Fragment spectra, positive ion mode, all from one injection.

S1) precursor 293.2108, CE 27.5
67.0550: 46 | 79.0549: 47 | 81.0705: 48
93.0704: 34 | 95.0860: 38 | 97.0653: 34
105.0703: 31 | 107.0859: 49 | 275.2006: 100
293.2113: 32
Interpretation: Composition C18H29O3+; not identified further. (p = 1.00).
Peak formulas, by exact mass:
67.0550 = C5H7+
79.0549 = C6H7+
81.0705 = C6H9+
93.0704 = C7H9+
95.0860 = C7H11+
97.0653 = C6H9O+
105.0703 = C8H9+
107.0859 = C8H11+
275.2006 = C18H27O2+ (H2O lost)
293.2113 = precursor

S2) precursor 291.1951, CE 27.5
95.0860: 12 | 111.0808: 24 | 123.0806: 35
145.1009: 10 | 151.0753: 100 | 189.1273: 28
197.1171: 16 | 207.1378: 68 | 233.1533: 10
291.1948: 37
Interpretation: Composition C18H27O3+; not identified further. (p = 0.99).
Peak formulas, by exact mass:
95.0860 = C7H11+
111.0808 = C7H11O+
123.0806 = C8H11O+
145.1009 = C11H13+
151.0753 = C9H11O2+
189.1273 = C13H17O+
197.1171 = C11H17O3+ (C7H10 lost)
207.1378 = C13H19O2+ (C5H8O lost)
233.1533 = C15H21O2+ (C3H6O lost)
291.1948 = precursor

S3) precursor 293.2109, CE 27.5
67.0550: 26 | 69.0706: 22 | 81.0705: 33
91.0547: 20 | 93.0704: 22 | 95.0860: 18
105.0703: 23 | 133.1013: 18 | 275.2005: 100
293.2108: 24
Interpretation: C18H29O3+; most likely C18H28O3 as [M+H]+. No structure assigned. Likely class: Fatty Acyls. (p = 0.82).
Peak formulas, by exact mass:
67.0550 = C5H7+
69.0706 = C5H9+
81.0705 = C6H9+
91.0547 = C7H7+
93.0704 = C7H9+
95.0860 = C7H11+
105.0703 = C8H9+
133.1013 = C10H13+
275.2005 = C18H27O2+ (H2O lost)
293.2108 = precursor

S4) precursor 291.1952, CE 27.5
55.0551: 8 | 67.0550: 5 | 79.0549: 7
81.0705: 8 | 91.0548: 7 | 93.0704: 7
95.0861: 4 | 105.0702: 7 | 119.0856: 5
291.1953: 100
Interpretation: Composition C18H27O3+; not identified further. (p = 1.00).
Peak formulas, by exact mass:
55.0551 = C4H7+
67.0550 = C5H7+
79.0549 = C6H7+
81.0705 = C6H9+
91.0548 = C7H7+
93.0704 = C7H9+
95.0861 = C7H11+
105.0702 = C8H9+
119.0856 = C9H11+
291.1953 = precursor

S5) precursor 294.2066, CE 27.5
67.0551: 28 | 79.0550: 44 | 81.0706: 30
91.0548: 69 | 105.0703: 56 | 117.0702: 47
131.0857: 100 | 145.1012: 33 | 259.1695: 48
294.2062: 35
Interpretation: Composition C17H28NO3+; not identified further. (p = 0.99).
Peak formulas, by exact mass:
67.0551 = C5H7+
79.0550 = C6H7+
81.0706 = C6H9+
91.0548 = C7H7+
105.0703 = C8H9+
117.0702 = C9H9+
131.0857 = C10H11+
145.1012 = C11H13+
259.1695 = C17H23O2+ (H2O + NH3 lost)
294.2062 = precursor

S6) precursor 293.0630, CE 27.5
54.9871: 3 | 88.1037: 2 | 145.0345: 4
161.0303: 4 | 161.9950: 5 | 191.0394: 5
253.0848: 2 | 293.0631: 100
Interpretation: No annotation.

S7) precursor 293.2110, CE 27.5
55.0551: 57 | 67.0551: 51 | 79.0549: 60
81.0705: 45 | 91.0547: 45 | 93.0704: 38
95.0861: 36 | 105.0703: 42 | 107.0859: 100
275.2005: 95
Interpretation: C18H29O3+; most likely C18H28O3 as [M+H]+. No structure assigned. (p = 0.76).
Peak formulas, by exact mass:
55.0551 = C4H7+
67.0551 = C5H7+
79.0549 = C6H7+
81.0705 = C6H9+
91.0547 = C7H7+
93.0704 = C7H9+
95.0861 = C7H11+
105.0703 = C8H9+
107.0859 = C8H11+
275.2005 = C18H27O2+ (H2O lost)

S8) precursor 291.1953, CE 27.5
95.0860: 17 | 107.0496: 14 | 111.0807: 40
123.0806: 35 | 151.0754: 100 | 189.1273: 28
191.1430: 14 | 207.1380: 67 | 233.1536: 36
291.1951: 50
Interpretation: Composition C18H27O3+; not identified further. (p = 0.99).
Peak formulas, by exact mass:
95.0860 = C7H11+
107.0496 = C7H7O+
111.0807 = C7H11O+
123.0806 = C8H11O+
151.0754 = C9H11O2+
189.1273 = C13H17O+
191.1430 = C13H19O+
207.1380 = C13H19O2+ (C5H8O lost)
233.1536 = C15H21O2+ (C3H6O lost)
291.1951 = precursor

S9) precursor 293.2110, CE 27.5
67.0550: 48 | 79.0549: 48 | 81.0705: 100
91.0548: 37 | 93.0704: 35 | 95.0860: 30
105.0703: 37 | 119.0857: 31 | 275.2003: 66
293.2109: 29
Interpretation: Composition C18H29O3+; not identified further. (p = 1.00).
Peak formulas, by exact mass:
67.0550 = C5H7+
79.0549 = C6H7+
81.0705 = C6H9+
91.0548 = C7H7+
93.0704 = C7H9+
95.0860 = C7H11+
105.0703 = C8H9+
119.0857 = C9H11+
275.2003 = C18H27O2+ (H2O lost)
293.2109 = precursor

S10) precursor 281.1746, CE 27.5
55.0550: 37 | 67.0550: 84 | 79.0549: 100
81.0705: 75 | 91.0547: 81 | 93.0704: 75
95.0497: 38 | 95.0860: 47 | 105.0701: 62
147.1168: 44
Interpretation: Composition C16H25O4+; not identified further. (p = 1.00).
Peak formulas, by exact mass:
55.0550 = C4H7+
67.0550 = C5H7+
79.0549 = C6H7+
81.0705 = C6H9+
91.0547 = C7H7+
93.0704 = C7H9+
95.0497 = C6H7O+
95.0860 = C7H11+
105.0701 = C8H9+
147.1168 = C11H15+

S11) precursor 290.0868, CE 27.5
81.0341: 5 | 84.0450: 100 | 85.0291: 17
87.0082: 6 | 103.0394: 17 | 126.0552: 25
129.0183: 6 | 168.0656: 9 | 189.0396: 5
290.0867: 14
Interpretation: Composition C11H16NO8+; not identified further. (p = 0.98).
Peak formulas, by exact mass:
81.0341 = C5H5O+
84.0450 = C4H6NO+
85.0291 = C4H5O2+
87.0082 = C3H3O3+
103.0394 = C4H7O3+
126.0552 = C6H8NO2+
129.0183 = C5H5O4+
168.0656 = C8H10NO3+
189.0396 = C7H9O6+
290.0867 = precursor

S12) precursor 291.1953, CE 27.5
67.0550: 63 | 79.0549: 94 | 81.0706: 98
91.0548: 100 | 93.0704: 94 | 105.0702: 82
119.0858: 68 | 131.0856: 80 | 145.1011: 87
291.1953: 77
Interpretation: Composition C18H27O3+; not identified further. (p = 1.00).
Peak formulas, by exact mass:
67.0550 = C5H7+
79.0549 = C6H7+
81.0706 = C6H9+
91.0548 = C7H7+
93.0704 = C7H9+
105.0702 = C8H9+
119.0858 = C9H11+
131.0856 = C10H11+
145.1011 = C11H13+
291.1953 = precursor

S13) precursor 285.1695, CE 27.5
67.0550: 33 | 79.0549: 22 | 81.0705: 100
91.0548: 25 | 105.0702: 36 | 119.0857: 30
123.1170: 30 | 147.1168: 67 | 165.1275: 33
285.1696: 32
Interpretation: Composition C15H25O5+; not identified further. (p = 0.99).
Peak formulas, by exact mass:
67.0550 = C5H7+
79.0549 = C6H7+
81.0705 = C6H9+
91.0548 = C7H7+
105.0702 = C8H9+
119.0857 = C9H11+
123.1170 = C9H15+
147.1168 = C11H15+
165.1275 = C11H17O+
285.1696 = precursor

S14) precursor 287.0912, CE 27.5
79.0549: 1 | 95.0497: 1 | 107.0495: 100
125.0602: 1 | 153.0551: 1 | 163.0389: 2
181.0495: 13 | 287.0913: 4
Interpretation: C16H15O5+; most likely C16H14O5 as [M+H]+. No structure assigned. (p = 0.84).
Peak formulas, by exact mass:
107.0495 = C7H7O+
181.0495 = C9H9O4+
287.0913 = precursor

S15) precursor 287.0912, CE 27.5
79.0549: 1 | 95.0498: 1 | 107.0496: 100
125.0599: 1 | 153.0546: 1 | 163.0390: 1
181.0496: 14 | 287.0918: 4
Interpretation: C16H15O5+; most likely C16H14O5 as [M+H]+. No structure assigned. (p = 0.84).
Peak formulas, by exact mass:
107.0496 = C7H7O+
181.0496 = C9H9O4+
287.0918 = precursor

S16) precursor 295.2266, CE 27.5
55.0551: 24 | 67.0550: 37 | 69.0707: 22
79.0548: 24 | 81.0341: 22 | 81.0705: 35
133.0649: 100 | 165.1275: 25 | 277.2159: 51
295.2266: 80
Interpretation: Composition C18H31O3+; not identified further. (p = 1.00).
Peak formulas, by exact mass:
55.0551 = C4H7+
67.0550 = C5H7+
69.0707 = C5H9+
79.0548 = C6H7+
81.0341 = C5H5O+
81.0705 = C6H9+
133.0649 = C9H9O+
165.1275 = C11H17O+
277.2159 = C18H29O2+ (H2O lost)
295.2266 = precursor

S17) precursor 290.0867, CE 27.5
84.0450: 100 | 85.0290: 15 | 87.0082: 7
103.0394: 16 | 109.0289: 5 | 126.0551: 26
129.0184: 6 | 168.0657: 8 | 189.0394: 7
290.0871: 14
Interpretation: Composition C11H16NO8+; not identified further. (p = 0.98).
Peak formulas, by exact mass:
84.0450 = C4H6NO+
85.0290 = C4H5O2+
87.0082 = C3H3O3+
103.0394 = C4H7O3+
109.0289 = C6H5O2+
126.0551 = C6H8NO2+
129.0184 = C5H5O4+
168.0657 = C8H10NO3+
189.0394 = C7H9O6+
290.0871 = precursor

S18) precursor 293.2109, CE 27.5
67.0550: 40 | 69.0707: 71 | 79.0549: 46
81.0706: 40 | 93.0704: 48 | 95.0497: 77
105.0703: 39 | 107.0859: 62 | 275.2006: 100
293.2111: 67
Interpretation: Composition C18H29O3+; not identified further. Likely class: Fatty Acyls. (p = 1.00).
Peak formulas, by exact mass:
67.0550 = C5H7+
69.0707 = C5H9+
79.0549 = C6H7+
81.0706 = C6H9+
93.0704 = C7H9+
95.0497 = C6H7O+
105.0703 = C8H9+
107.0859 = C8H11+
275.2006 = C18H27O2+ (H2O lost)
293.2111 = precursor

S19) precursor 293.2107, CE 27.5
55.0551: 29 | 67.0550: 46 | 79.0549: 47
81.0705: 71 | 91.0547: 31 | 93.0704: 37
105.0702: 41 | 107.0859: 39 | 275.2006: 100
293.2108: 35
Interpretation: Composition C18H29O3+; not identified further. (p = 1.00).
Peak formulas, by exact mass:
55.0551 = C4H7+
67.0550 = C5H7+
79.0549 = C6H7+
81.0705 = C6H9+
91.0547 = C7H7+
93.0704 = C7H9+
105.0702 = C8H9+
107.0859 = C8H11+
275.2006 = C18H27O2+ (H2O lost)
293.2108 = precursor

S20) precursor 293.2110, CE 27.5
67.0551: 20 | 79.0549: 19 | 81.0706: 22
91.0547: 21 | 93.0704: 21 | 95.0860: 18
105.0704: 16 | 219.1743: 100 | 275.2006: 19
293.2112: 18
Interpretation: Composition C18H29O3+; not identified further. (p = 1.00).
Peak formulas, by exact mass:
67.0551 = C5H7+
79.0549 = C6H7+
81.0706 = C6H9+
91.0547 = C7H7+
93.0704 = C7H9+
95.0860 = C7H11+
105.0704 = C8H9+
219.1743 = C15H23O+ (C3H6O2 lost)
275.2006 = C18H27O2+ (H2O lost)
293.2112 = precursor

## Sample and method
Species named by the depositors: Hemerocallis fulva
Mass spectrometer: Q Exactive
Dataset: Reference metabolome of Hemerocallis fulva, several tissues, redundant spectra removed
